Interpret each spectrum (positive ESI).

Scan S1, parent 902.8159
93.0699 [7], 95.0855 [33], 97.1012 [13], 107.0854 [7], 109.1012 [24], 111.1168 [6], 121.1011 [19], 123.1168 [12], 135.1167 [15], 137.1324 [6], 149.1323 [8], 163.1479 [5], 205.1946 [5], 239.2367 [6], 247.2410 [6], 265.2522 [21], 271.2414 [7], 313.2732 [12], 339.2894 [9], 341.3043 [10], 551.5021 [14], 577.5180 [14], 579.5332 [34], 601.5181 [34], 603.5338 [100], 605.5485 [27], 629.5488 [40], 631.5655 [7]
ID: Lipid: TG 54:3 (C57H104O6, [M+NH4]+). RT 71.9 min.
Peak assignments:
93.0699 C7H9+
95.0855 C7H11+
97.1012 C7H13+
107.0854 C8H11+
109.1012 C8H13+
111.1168 C8H15+
121.1011 C9H13+
123.1168 C9H15+
135.1167 C10H15+
137.1324 C10H17+
149.1323 C11H17+
163.1479 C12H19+
205.1946 C15H25+
239.2367 C16H31O+
247.2410 C18H31+
265.2522 C18H33O+
271.2414 C20H31+
313.2732 C19H37O3+
339.2894 C21H39O3+
341.3043 C21H41O3+
551.5021 C35H67O4+
577.5180 C37H69O4+
579.5332 C37H71O4+
601.5181 C39H69O4+
603.5338 C39H71O4+
605.5485 C39H73O4+
629.5488 C41H73O4+
631.5655 C41H75O4+

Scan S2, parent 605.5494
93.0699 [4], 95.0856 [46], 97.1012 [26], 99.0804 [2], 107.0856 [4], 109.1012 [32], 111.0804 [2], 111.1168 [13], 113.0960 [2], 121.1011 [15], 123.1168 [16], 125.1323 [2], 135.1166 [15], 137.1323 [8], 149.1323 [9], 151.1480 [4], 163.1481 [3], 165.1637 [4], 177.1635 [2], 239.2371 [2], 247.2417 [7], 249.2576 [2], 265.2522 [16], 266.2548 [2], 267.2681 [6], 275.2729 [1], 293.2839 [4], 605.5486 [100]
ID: Composition C39H73O4+; not identified further. Likely class: Glycerolipids. RT 72.1 min.
Peak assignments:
93.0699 C7H9+
95.0856 C7H11+
97.1012 C7H13+
107.0856 C8H11+
109.1012 C8H13+
111.1168 C8H15+
121.1011 C9H13+
123.1168 C9H15+
125.1323 C9H17+
135.1166 C10H15+
137.1323 C10H17+
149.1323 C11H17+
151.1480 C11H19+
163.1481 C12H19+
165.1637 C12H21+
239.2371 C16H31O+
247.2417 C18H31+
265.2522 C18H33O+
267.2681 C18H35O+
293.2839 C20H37O+
605.5486 C39H73O4+ (precursor)

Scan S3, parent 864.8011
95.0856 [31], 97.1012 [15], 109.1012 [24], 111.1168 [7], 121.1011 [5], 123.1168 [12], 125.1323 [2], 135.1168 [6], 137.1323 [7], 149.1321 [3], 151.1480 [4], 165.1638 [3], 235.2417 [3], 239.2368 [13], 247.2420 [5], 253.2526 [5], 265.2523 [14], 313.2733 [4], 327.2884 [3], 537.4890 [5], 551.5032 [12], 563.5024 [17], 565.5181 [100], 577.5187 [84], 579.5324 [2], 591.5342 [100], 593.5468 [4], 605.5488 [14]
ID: Level 3: TG 51:1 | C54H102O6 | [M+NH4]+. RT 71.7 min.
Peak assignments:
95.0856 C7H11+
97.1012 C7H13+
109.1012 C8H13+
111.1168 C8H15+
121.1011 C9H13+
123.1168 C9H15+
135.1168 C10H15+
137.1323 C10H17+
151.1480 C11H19+
239.2368 C16H31O+
247.2420 C18H31+
253.2526 C17H33O+
265.2523 C18H33O+
537.4890 C34H65O4+
551.5032 C35H67O4+
563.5024 C36H67O4+
565.5181 C36H69O4+
577.5187 C37H69O4+
591.5342 C38H71O4+
605.5488 C39H73O4+

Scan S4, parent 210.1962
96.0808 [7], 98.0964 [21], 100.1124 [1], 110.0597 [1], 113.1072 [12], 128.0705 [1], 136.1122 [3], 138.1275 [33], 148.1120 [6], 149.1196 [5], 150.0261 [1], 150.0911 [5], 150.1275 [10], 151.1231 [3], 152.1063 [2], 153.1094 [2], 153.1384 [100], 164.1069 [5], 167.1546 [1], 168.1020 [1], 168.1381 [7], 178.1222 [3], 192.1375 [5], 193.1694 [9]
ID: Ion C12H24N3+, likely [M+H]+ of C12H23N3; structure open. RT 72.4 min.
Peak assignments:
96.0808 C6H10N+
98.0964 C6H12N+
113.1072 C6H13N2+
138.1275 C9H16N+
150.1275 C10H16N+
153.1384 C9H17N2+
193.1694 C12H21N2+

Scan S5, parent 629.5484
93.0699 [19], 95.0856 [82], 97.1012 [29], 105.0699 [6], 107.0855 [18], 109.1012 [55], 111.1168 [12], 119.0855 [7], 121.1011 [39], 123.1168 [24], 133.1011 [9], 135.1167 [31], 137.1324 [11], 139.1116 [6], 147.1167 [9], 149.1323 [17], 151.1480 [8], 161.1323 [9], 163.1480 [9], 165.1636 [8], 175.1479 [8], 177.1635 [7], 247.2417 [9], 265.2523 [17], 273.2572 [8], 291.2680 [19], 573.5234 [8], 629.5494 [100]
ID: Tentative composition C41H73O4+. RT 71.7 min.
Peak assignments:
93.0699 C7H9+
95.0856 C7H11+
97.1012 C7H13+
105.0699 C8H9+
107.0855 C8H11+
109.1012 C8H13+
111.1168 C8H15+
119.0855 C9H11+
121.1011 C9H13+
123.1168 C9H15+
133.1011 C10H13+
135.1167 C10H15+
137.1324 C10H17+
139.1116 C9H15O+
147.1167 C11H15+
149.1323 C11H17+
151.1480 C11H19+
161.1323 C12H17+
163.1480 C12H19+
165.1636 C12H21+
175.1479 C13H19+
177.1635 C13H21+
247.2417 C18H31+
265.2523 C18H33O+
273.2572 C20H33+
291.2680 C20H35O+
573.5234 C38H69O3+
629.5494 C41H73O4+ (precursor)

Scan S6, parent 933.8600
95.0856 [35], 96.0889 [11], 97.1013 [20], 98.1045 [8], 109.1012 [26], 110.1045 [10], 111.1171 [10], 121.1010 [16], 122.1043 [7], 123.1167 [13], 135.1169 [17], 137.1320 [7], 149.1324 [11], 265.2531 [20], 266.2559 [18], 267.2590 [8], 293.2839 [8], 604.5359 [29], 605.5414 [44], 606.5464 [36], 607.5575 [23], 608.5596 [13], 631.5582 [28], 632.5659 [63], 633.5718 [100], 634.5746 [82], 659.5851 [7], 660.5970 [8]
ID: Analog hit: TG 54:2 | [M+NH4]+ | delta +29.0265 | +CH3N. 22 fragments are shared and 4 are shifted. Formula C58H109NO6, [M+NH4]+. The scaffold is a hypothesis. RT 72.2 min.
Peak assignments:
95.0856 C7H11+
97.1013 C7H13+
109.1012 C8H13+
111.1171 C8H15+
121.1010 C9H13+
123.1167 C9H15+
135.1169 C10H15+
137.1320 C10H17+
149.1324 C11H17+
265.2531 C18H33O+
293.2839 C20H37O+
606.5464 C38H72NO4+
632.5659 C40H74NO4+
634.5746 C40H76NO4+
660.5970 C42H78NO4+

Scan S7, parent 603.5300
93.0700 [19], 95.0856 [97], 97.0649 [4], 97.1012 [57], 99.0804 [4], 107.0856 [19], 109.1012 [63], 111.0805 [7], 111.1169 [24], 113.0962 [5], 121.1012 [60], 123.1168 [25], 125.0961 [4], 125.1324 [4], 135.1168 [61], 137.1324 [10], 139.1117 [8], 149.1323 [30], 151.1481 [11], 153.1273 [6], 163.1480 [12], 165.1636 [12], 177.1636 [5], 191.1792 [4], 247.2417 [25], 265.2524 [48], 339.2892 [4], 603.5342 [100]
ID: Ion C39H71O4+, likely [M+H-H2O]+ of C39H72O5; structure open. Likely class: Glycerolipids. RT 72.2 min.
Peak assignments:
93.0700 C7H9+
95.0856 C7H11+
97.0649 C6H9O+
97.1012 C7H13+
99.0804 C6H11O+
107.0856 C8H11+
109.1012 C8H13+
111.0805 C7H11O+
111.1169 C8H15+
113.0962 C7H13O+
121.1012 C9H13+
123.1168 C9H15+
125.1324 C9H17+
135.1168 C10H15+
137.1324 C10H17+
139.1117 C9H15O+
149.1323 C11H17+
151.1481 C11H19+
153.1273 C10H17O+
163.1480 C12H19+
165.1636 C12H21+
177.1636 C13H21+
247.2417 C18H31+
265.2524 C18H33O+
603.5342 C39H71O4+ (precursor)

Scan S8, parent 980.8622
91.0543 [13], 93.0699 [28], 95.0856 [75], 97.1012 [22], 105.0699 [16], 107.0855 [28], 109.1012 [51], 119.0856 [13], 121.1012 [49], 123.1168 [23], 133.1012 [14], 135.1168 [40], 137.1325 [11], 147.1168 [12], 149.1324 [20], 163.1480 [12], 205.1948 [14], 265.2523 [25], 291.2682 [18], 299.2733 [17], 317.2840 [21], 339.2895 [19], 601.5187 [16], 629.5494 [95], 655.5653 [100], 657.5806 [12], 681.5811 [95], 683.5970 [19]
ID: [M+NH4]+ of TG 60:6, C63H110O6 (rule-based lipid annotation). Sum composition; the individual chains are not resolved. RT 71.9 min.
Peak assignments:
91.0543 C7H7+
93.0699 C7H9+
95.0856 C7H11+
97.1012 C7H13+
105.0699 C8H9+
107.0855 C8H11+
109.1012 C8H13+
119.0856 C9H11+
121.1012 C9H13+
123.1168 C9H15+
133.1012 C10H13+
135.1168 C10H15+
137.1325 C10H17+
147.1168 C11H15+
149.1324 C11H17+
163.1480 C12H19+
205.1948 C15H25+
265.2523 C18H33O+
291.2682 C20H35O+
299.2733 C22H35+
317.2840 C22H37O+
339.2895 C21H39O3+
601.5187 C39H69O4+
629.5494 C41H73O4+
655.5653 C43H75O4+
657.5806 C43H77O4+
681.5811 C45H77O4+
683.5970 C45H79O4+

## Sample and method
Source: Homo sapiens
Mass spectrometer: LTQ Orbitrap Velos
Time: 36 h
Extract: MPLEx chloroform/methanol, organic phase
Method: lipidomics, positive mode, LTQ Orbitrap Velos, HSS T3 column
Material: primary human airway epithelial cells
Treatment: mock infection
Title: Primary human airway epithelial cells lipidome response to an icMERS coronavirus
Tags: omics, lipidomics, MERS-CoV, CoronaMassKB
